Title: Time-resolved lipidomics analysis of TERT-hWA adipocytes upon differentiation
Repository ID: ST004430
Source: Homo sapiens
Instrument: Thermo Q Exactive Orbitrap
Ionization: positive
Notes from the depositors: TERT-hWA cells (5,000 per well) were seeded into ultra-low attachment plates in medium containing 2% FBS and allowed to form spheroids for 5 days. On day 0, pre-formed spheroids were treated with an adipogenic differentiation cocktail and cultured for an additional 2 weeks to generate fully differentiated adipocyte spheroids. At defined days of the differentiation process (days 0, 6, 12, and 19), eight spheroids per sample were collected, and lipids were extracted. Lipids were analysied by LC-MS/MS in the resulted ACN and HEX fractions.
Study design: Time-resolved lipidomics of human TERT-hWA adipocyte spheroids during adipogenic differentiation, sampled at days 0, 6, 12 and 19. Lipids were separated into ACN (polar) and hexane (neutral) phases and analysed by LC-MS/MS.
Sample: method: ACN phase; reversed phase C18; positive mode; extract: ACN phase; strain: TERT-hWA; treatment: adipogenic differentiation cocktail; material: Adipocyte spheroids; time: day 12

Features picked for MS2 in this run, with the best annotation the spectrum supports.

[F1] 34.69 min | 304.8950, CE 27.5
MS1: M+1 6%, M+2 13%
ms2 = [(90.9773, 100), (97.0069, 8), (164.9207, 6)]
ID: Not annotated.

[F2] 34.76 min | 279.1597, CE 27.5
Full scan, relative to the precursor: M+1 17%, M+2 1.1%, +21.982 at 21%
ms2 = [(149.0236, 100, "C8H5O3+"), (80.9486, 23), (209.0811, 19, "C11H13O4+ (loss of C5H10)"), (57.0708, 16, "C4H9+"), (191.0705, 14, "C11H11O3+ (loss of C5H12O)"), (164.9208, 9), (167.0341, 6, "C8H7O4+")]
ID: Ion C16H23O4+, likely [M+H]+ of C16H22O4; structure open.
Structure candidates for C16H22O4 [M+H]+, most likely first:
- 2-O-pentan-2-yl 1-O-propyl benzene-1,2-dicarboxylate, CCCOC(=O)c1ccccc1C(=O)OC(C)CCC, p=5%
- Dibutyl phthalate, CCCCOC(=O)c1ccccc1C(=O)OCCCC, p=4%
- Diisobutyl phthalate, CC(C)COC(=O)c1ccccc1C(=O)OCC(C)C, p=3%
- something else, p=88%

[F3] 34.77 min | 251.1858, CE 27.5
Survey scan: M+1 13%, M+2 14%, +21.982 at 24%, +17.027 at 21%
ms2 = [(59.0500, 100, "C3H7O+"), (98.9848, 40), (101.0967, 25, "C6H13O+"), (117.0914, 25, "C6H13O2+"), (89.0603, 11, "C4H9O2+"), (159.0420, 10), (57.0343, 7, "C3H5O+"), (97.0061, 5), (83.0863, 4, "C6H11+"), (75.0449, 4, "C3H7O2+")]
ID: Ion C12H27O5+, likely [M+H]+ of C12H26O5; structure open.
Structure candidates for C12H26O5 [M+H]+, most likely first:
- Tetrapropylene glycol, CC(O)COC(C)COC(C)COC(C)CO, p=31%
- 1-[2-[2-(2-hydroxypropoxy)propoxy]propoxy]propan-2-ol, CC(O)COCC(C)OCC(C)OCC(C)O, p=6%
- 3-[3-[3-(3-hydroxypropoxy)propoxy]propoxy]propan-1-ol, OCCCOCCCOCCCOCCCO, p=5%
- CC(O)COC(C)COCC(C)OCC(C)O, p=3%
- something else, p=55%

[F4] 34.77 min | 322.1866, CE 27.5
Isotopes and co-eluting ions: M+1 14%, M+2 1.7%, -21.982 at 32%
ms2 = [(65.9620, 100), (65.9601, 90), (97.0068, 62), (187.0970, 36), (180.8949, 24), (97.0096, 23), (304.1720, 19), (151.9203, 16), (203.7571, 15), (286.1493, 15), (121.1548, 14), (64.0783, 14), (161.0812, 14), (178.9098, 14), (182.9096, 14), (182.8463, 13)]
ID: No confident match or formula.

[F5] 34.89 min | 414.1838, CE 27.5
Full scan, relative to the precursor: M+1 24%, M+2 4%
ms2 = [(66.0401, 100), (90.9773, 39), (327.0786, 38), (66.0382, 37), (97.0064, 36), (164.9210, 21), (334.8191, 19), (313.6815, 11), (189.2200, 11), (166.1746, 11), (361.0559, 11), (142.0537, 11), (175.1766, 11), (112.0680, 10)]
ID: Unassigned.

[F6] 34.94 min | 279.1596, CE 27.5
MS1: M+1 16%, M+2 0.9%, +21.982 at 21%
ms2 = [(149.0237, 100, "C8H5O3+"), (80.9486, 20), (57.0708, 19, "C4H9+"), (209.0813, 15, "C11H13O4+ (loss of C5H10)"), (191.0706, 14, "C11H11O3+ (loss of C5H12O)"), (164.9209, 8)]
ID: Ion C16H23O4+, likely [M+H]+ of C16H22O4; structure open. Likely class: Benzene and substituted derivatives.
Structure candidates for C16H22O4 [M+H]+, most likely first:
- 2-O-pentan-2-yl 1-O-propyl benzene-1,2-dicarboxylate, CCCOC(=O)c1ccccc1C(=O)OC(C)CCC, p=5%
- Dibutyl phthalate, CCCCOC(=O)c1ccccc1C(=O)OCCCC, p=4%
- Diisobutyl phthalate, CC(C)COC(=O)c1ccccc1C(=O)OCC(C)C, p=3%
- something else, p=88%

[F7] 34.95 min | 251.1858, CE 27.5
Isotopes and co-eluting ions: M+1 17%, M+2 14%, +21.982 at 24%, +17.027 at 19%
ms2 = [(59.0500, 100, "C3H7O+"), (98.9847, 36), (101.0967, 30, "C6H13O+"), (117.0914, 19, "C6H13O2+"), (159.0423, 10), (89.0606, 9, "C4H9O2+"), (57.0345, 6, "C3H5O+"), (97.0082, 5), (83.0863, 5, "C6H11+"), (75.0449, 5, "C3H7O2+"), (233.1548, 4), (57.0709, 4, "C4H9+"), (191.1435, 4)]
ID: Ion C12H27O5+, likely [M+H]+ of C12H26O5; structure open. Likely class: Organooxygen compounds.
Structure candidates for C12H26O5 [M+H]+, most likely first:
- Tetrapropylene glycol, CC(O)COC(C)COC(C)COC(C)CO, p=31%
- 1-[2-[2-(2-hydroxypropoxy)propoxy]propoxy]propan-2-ol, CC(O)COCC(C)OCC(C)OCC(C)O, p=6%
- 3-[3-[3-(3-hydroxypropoxy)propoxy]propoxy]propan-1-ol, OCCCOCCCOCCCOCCCO, p=5%
- CC(O)COC(C)COCC(C)OCC(C)O, p=3%
- something else, p=55%
